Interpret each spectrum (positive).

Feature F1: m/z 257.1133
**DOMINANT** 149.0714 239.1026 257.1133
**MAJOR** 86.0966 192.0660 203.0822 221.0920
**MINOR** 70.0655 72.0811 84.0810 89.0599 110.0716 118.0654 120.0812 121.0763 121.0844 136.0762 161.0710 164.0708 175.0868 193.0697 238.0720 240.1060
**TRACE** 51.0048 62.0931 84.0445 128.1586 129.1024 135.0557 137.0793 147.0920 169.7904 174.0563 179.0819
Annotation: C11H17N2O5+; most likely C11H16N2O5 as [M+H]+. No structure assigned. Eluted at 32 s.
Fragment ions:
  257.1133: C11H17N2O5+ precursor
  239.1026: C11H15N2O4+
  221.0920: C11H13N2O3+
  203.0822: C11H11N2O2+
  192.0660: C10H10NO3+
  179.0819: C9H11N2O2+
  175.0868: C10H11N2O+
  174.0563: C10H8NO2+
  164.0708: C9H10NO2+
  161.0710: C9H9N2O+
  149.0714: C8H9N2O+
  147.0920: C9H11N2+
  136.0762: C8H10NO+
  135.0557: C7H7N2O+
  129.1024: C6H13N2O+
  121.0763: C7H9N2+
  120.0812: C8H10N+
  118.0654: C8H8N+
  89.0599: C4H9O2+
  86.0966: C5H12N+
  84.0810: C5H10N+
  84.0445: C4H6NO+
  72.0811: C4H10N+
  70.0655: C4H8N+

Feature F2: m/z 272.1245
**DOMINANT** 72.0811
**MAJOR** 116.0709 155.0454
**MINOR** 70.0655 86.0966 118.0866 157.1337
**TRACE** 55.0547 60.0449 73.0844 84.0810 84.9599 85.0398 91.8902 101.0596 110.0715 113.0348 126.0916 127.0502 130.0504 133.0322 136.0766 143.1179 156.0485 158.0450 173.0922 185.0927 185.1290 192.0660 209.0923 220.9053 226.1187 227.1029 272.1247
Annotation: Ion formula C11H18N3O5+; adduct and structure open. Eluted at 34 s.
Fragment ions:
  272.1247: C11H18N3O5+ precursor
  227.1029: C10H15N2O4+
  226.1187: C10H16N3O3+
  209.0923: C10H13N2O3+
  185.1290: C9H17N2O2+
  185.0927: C8H13N2O3+
  157.1337: C8H17N2O+
  155.0454: C6H7N2O3+
  130.0504: C5H8NO3+
  126.0916: C7H12NO+
  118.0866: C5H12NO2+
  116.0709: C5H10NO2+
  113.0348: C4H5N2O2+
  86.0966: C5H12N+
  85.0398: C3H5N2O+
  84.0810: C5H10N+
  72.0811: C4H10N+
  70.0655: C4H8N+

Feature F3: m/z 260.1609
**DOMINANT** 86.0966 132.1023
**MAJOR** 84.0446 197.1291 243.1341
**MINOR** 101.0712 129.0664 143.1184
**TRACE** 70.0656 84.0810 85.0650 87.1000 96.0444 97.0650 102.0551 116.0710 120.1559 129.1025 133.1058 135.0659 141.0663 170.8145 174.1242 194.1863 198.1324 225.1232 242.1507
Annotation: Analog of gamma-Glutamylleucine (CC(C)CC(N=C(O)CCC(N)C(=O)O)C(=O)O); mass difference -0.9840, +HN -O. 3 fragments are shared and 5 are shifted. So [M+H]+ of C11H21N3O4. Most simply O replaced by NH (such as acid to amide), position undetermined. The link is tentative. Eluted at 38 s.
Fragment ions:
  243.1341: C11H19N2O4+
  242.1507: C11H20N3O3+
  197.1291: C10H17N2O2+
  141.0663: C6H9N2O2+
  132.1023: C6H14NO2+
  129.0664: C5H9N2O2+
  102.0551: C4H8NO2+
  101.0712: C4H9N2O+
  86.0966: C5H12N+
  84.0446: C4H6NO+

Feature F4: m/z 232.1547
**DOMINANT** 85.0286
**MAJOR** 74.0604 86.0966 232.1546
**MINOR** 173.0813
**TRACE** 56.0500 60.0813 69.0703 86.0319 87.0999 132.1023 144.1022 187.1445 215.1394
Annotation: Level 3: CAR 4:0 | C11H21NO4 | [M+H]+. Branching and the place of the chain on the backbone are not determined. Eluted at 38 s.
Fragment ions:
  232.1546: C11H22NO4+ precursor
  173.0813: C8H13O4+
  132.1023: C6H14NO2+
  86.0966: C5H12N+
  85.0286: C4H5O2+
  74.0604: C3H8NO+
  60.0813: C3H10N+

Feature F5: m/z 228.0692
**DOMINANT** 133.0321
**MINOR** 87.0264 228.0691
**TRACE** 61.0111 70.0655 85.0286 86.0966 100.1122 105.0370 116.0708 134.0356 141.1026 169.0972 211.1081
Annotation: Best ion formula, uncertain: C10H14NO3S+. Eluted at 41 s.
Fragment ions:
  228.0691: C10H14NO3S+ precursor
  133.0321: C5H9O2S+
  116.0708: C5H10NO2+
  87.0264: C4H7S+
  70.0655: C4H8N+
  61.0111: C2H5S+
Chance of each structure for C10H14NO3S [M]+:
  CSCCC(C(=O)O)[n+]1cccc(O)c1 (in silico) (17%)
  something else (83%)

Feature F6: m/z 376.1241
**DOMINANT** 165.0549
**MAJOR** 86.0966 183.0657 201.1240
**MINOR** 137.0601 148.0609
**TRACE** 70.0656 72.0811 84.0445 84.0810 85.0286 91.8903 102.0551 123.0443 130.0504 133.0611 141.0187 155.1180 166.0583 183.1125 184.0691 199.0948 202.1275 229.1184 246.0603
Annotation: Ion formula C15H22NO10+; adduct and structure open. Eluted at 45 s.
Fragment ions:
  183.0657: C9H11O4+
  165.0549: C9H9O3+
  137.0601: C8H9O2+

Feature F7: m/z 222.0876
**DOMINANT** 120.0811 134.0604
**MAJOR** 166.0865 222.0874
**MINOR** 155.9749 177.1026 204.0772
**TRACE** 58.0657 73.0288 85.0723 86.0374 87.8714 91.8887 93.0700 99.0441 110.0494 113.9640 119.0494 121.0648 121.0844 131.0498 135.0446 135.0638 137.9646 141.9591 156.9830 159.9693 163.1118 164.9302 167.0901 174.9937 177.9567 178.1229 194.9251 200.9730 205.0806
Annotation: Best ion formula, uncertain: C10H12N3O3+. Eluted at 58 s.
Fragment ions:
  222.0874: C10H12N3O3+ precursor
  204.0772: C10H10N3O2+
  166.0865: C9H12NO2+
  134.0604: C8H8NO+
  120.0811: C8H10N+
  99.0441: C5H7O2+
  93.0700: C7H9+
  73.0288: C3H5O2+

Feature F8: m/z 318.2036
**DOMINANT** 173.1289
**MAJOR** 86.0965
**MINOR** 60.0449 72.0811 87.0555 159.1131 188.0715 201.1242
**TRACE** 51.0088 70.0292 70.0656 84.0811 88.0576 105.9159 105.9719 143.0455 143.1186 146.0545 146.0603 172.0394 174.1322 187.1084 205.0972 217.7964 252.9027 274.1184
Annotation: C14H28N3O5+; most likely C14H27N3O5 as [M+H]+. No structure assigned. Eluted at 127 s.
Fragment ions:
  205.0972: C11H13N2O2+
  201.1242: C9H17N2O3+
  187.1084: C8H15N2O3+
  173.1289: C8H17N2O2+
  172.0394: C10H6NO2+
  159.1131: C7H15N2O2+
  146.0603: C9H8NO+
  143.1186: C7H15N2O+
  143.0455: C5H7N2O3+
  87.0555: C3H7N2O+
  86.0965: C5H12N+
  84.0811: C5H10N+
  72.0811: C4H10N+
  70.0656: C4H8N+
  70.0292: C3H4NO+
  60.0449: C2H6NO+
Chance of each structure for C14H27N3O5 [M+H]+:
  Ser-Ile-Val, CCC(C)C(NC(=O)C(N)CO)C(=O)NC(C(=O)O)C(C)C (35%)
  Ser-Leu-Val, CC(C)CC(NC(=O)C(N)CO)C(=O)NC(C(=O)O)C(C)C (11%)
  something else (54%)

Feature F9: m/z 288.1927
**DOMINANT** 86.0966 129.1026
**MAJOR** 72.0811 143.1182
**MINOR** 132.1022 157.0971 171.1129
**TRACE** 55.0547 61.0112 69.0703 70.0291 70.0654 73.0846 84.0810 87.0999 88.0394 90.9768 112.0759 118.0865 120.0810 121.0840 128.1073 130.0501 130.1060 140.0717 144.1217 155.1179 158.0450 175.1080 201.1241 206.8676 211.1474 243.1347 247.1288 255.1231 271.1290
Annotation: C13H26N3O4+; most likely C13H25N3O4 as [M+H]+. No structure assigned. Eluted at 128 s.
Fragment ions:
  243.1347: C11H19N2O4+
  201.1241: C9H17N2O3+
  175.1080: C7H15N2O3+
  171.1129: C8H15N2O2+
  158.0450: C6H8NO4+
  157.0971: C7H13N2O2+
  143.1182: C7H15N2O+
  132.1022: C6H14NO2+
  130.0501: C5H8NO3+
  129.1026: C6H13N2O+
  128.1073: C7H14NO+
  118.0865: C5H12NO2+
  88.0394: C3H6NO2+
  86.0966: C5H12N+
  84.0810: C5H10N+
  72.0811: C4H10N+
  70.0654: C4H8N+
  70.0291: C3H4NO+
Chance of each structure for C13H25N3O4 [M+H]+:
  Gly-Ile-Val, CCC(C)C(NC(=O)CN)C(=O)NC(C(=O)O)C(C)C (23%)
  Gly-Leu-Val, CC(C)CC(NC(=O)CN)C(=O)NC(C(=O)O)C(C)C (7%)
  something else (70%)

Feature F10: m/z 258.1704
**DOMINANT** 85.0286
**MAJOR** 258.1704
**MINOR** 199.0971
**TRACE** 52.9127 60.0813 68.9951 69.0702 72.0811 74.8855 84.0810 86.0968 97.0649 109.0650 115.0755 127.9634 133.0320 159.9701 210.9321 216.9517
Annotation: CAR 6:1, C13H23NO4, [M+H]+; acylcarnitine by its class-specific fragments. The chain is known only by its carbons and double bonds. Eluted at 134 s.
Fragment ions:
  258.1704: C13H24NO4+ precursor
  199.0971: C10H15O4+
  115.0755: C6H11O2+
  109.0650: C7H9O+
  97.0649: C6H9O+
  86.0968: C5H12N+
  85.0286: C4H5O2+
  84.0810: C5H10N+
  69.0702: C5H9+
  60.0813: C3H10N+

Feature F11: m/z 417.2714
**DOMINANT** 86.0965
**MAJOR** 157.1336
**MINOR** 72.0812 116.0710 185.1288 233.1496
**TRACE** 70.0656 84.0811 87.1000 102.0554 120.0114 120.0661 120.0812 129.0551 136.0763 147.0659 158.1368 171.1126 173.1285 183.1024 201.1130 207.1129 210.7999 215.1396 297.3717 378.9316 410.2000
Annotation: C19H37N4O6+; most likely C19H36N4O6 as [M+H]+. No structure assigned. Eluted at 136 s.
Fragment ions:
  233.1496: C10H21N2O4+
  215.1396: C10H19N2O3+
  185.1288: C9H17N2O2+
  157.1336: C8H17N2O+
  129.0551: C6H9O3+
  120.0812: C8H10N+
  120.0661: C4H10NO3+
  116.0710: C5H10NO2+
  86.0965: C5H12N+
  84.0811: C5H10N+
  72.0812: C4H10N+
  70.0656: C4H8N+

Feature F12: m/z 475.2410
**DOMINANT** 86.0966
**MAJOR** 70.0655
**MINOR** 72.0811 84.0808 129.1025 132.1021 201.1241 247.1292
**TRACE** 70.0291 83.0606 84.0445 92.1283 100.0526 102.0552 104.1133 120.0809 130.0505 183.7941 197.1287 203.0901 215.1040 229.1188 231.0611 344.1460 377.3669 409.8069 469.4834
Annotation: C20H35N4O9+; most likely C20H34N4O9 as [M+H]+. No structure assigned. Eluted at 138 s.
Fragment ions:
  344.1460: C14H22N3O7+
  247.1292: C10H19N2O5+
  231.0611: C8H11N2O6+
  229.1188: C10H17N2O4+
  215.1040: C9H15N2O4+
  201.1241: C9H17N2O3+
  197.1287: C10H17N2O2+
  132.1021: C6H14NO2+
  130.0505: C5H8NO3+
  129.1025: C6H13N2O+
  120.0809: C8H10N+
  102.0552: C4H8NO2+
  86.0966: C5H12N+
  84.0808: C5H10N+
  84.0445: C4H6NO+
  83.0606: C4H7N2+
  72.0811: C4H10N+
  70.0655: C4H8N+
  70.0291: C3H4NO+

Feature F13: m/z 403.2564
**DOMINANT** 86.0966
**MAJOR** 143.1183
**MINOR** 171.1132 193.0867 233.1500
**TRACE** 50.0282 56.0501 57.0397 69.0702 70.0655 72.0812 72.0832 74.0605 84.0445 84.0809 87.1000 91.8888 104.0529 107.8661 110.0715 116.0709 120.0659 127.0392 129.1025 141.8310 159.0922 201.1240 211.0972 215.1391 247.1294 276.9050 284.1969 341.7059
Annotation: C18H35N4O6+; most likely C18H34N4O6 as [M+H]+. No structure assigned. Eluted at 142 s.
Fragment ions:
  233.1500: C10H21N2O4+
  215.1391: C10H19N2O3+
  201.1240: C9H17N2O3+
  193.0867: C11H13O3+
  171.1132: C8H15N2O2+
  143.1183: C7H15N2O+
  129.1025: C6H13N2O+
  116.0709: C5H10NO2+
  86.0966: C5H12N+
  84.0809: C5H10N+
  84.0445: C4H6NO+
  72.0812: C4H10N+
  70.0655: C4H8N+

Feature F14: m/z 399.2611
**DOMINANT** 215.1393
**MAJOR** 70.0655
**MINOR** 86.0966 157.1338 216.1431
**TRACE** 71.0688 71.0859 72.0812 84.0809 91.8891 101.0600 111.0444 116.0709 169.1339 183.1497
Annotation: C19H35N4O5+; most likely C19H34N4O5 as [M+H]+. No structure assigned. Class: Polypeptides. Eluted at 144 s.
Fragment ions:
  215.1393: C10H19N2O3+
  157.1338: C8H17N2O+
  86.0966: C5H12N+
  70.0655: C4H8N+
Chance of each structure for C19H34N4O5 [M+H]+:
  CCC(C)C(NC(=O)C(C)N)C(=O)N1CCCC1C(=O)NC(C(=O)O)C(C)C (in silico) (13%)
  something else (87%)

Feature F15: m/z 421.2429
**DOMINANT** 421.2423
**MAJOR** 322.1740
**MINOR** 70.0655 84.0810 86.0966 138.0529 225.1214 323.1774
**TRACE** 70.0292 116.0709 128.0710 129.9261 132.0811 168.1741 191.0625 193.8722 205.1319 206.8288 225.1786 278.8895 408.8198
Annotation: C19H34N4NaO5+; most likely C19H34N4O5 as [M+Na]+. No structure assigned. Class: Polypeptides. Eluted at 144 s.
Fragment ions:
  421.2423: C19H34N4NaO5+ precursor
  322.1740: C14H25N3NaO4+
  225.1214: C9H18N2NaO3+
  205.1319: C10H18N2NaO+
  168.1741: C11H22N+
  138.0529: C5H9NNaO2+
  132.0811: C9H10N+
  128.0710: C6H10NO2+
  116.0709: C5H10NO2+
  86.0966: C5H12N+
  84.0810: C5H10N+
  70.0655: C4H8N+
  70.0292: C3H4NO+
Chance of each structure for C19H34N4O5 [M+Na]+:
  CCC(C)C(NC(=O)C(C)N)C(=O)N1CCCC1C(=O)NC(C(=O)O)C(C)C (in silico) (6%)
  CCC(C)C(N)C(=O)NC(C)C(=O)N1CCCC1C(=O)NC(C(=O)O)C(C)C (in silico) (5%)
  CC(C)CC(N)C(=O)NC(C)C(=O)N1CCCC1C(=O)NC(C(=O)O)C(C)C (in silico) (3%)
  something else (86%)

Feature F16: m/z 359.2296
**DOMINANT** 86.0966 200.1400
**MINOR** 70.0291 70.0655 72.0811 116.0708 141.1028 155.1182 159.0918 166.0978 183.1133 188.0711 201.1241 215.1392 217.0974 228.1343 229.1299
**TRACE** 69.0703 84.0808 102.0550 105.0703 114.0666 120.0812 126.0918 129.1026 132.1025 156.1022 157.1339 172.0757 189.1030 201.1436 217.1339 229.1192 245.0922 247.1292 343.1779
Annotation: C16H31N4O5+; most likely C16H30N4O5 as [M+H]+. No structure assigned. Eluted at 150 s.
Fragment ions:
  247.1292: C10H19N2O5+
  229.1299: C9H17N4O3+
  229.1192: C10H17N2O4+
  228.1343: C10H18N3O3+
  217.1339: C13H17N2O+
  215.1392: C10H19N2O3+
  201.1241: C9H17N2O3+
  200.1400: C9H18N3O2+
  189.1030: C11H13N2O+
  188.0711: C11H10NO2+
  183.1133: C9H15N2O2+
  172.0757: C11H10NO+
  166.0978: C8H12N3O+
  159.0918: C10H11N2+
  157.1339: C8H17N2O+
  156.1022: C8H14NO2+
  155.1182: C8H15N2O+
  141.1028: C7H13N2O+
  132.1025: C6H14NO2+
  129.1026: C6H13N2O+
  126.0918: C7H12NO+
  120.0812: C8H10N+
  116.0708: C5H10NO2+
  114.0666: C4H8N3O+
  105.0703: C8H9+
  102.0550: C4H8NO2+
  86.0966: C5H12N+
  84.0808: C5H10N+
  72.0811: C4H10N+
  70.0655: C4H8N+
  70.0291: C3H4NO+
  69.0703: C5H9+
Chance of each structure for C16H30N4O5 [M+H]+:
  Leu-Asn-Ile, CCC(C)C(NC(=O)C(CC(N)=O)NC(=O)C(N)CC(C)C)C(=O)O (5%)
  Ile-Asn-Ile, CCC(C)C(N)C(=O)NC(CC(N)=O)C(=O)NC(C(=O)O)C(C)CC (5%)
  something else (90%)

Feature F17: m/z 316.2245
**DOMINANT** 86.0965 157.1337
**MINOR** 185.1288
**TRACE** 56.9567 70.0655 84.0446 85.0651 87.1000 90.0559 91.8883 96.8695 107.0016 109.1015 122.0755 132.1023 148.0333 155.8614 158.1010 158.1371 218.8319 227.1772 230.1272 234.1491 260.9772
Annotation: C15H30N3O4+; most likely C15H29N3O4 as [M+H]+. No structure assigned. Eluted at 151 s.
Fragment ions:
  234.1491: C14H20NO2+
  185.1288: C9H17N2O2+
  157.1337: C8H17N2O+
  132.1023: C6H14NO2+
  109.1015: C8H13+
  86.0965: C5H12N+
  70.0655: C4H8N+
Chance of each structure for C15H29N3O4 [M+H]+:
  Ala-Ile-Ile, CCC(C)C(NC(=O)C(NC(=O)C(C)N)C(C)CC)C(=O)O (8%)
  Ala-Ile-Leu, CCC(C)C(NC(=O)C(C)N)C(=O)NC(CC(C)C)C(=O)O (6%)
  Ala-Leu-Ile, CCC(C)C(NC(=O)C(CC(C)C)NC(=O)C(C)N)C(=O)O (5%)
  Ala-Leu-Leu, CC(C)CC(NC(=O)C(CC(C)C)NC(=O)C(C)N)C(=O)O (3%)
  something else (78%)

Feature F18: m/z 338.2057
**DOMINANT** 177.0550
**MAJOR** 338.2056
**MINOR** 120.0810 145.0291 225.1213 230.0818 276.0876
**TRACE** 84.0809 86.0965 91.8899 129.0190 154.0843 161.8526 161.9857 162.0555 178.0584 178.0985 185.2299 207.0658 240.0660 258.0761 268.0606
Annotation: C15H29N3NaO4+; most likely C15H29N3O4 as [M+Na]+. No structure assigned. Another ion of the same compound would help confirm this. Eluted at 151 s.
Fragment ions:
  338.2056: C15H29N3NaO4+ precursor
  225.1213: C9H18N2NaO3+
  178.0985: C9H12N3O+
  177.0550: C10H9O3+
  162.0555: C9H8NO2+
  154.0843: C6H13NNaO2+
  145.0291: C9H5O2+
  129.0190: C5H5O4+
  120.0810: C8H10N+
  86.0965: C5H12N+
  84.0809: C5H10N+

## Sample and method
Organism: Mus musculus
Acquired on: Q Exactive
This injection: material: feces; treatment: mono-colonized with Clostridium sordelli
Dataset: Mono-Colonized GF Reporter Mice
Repository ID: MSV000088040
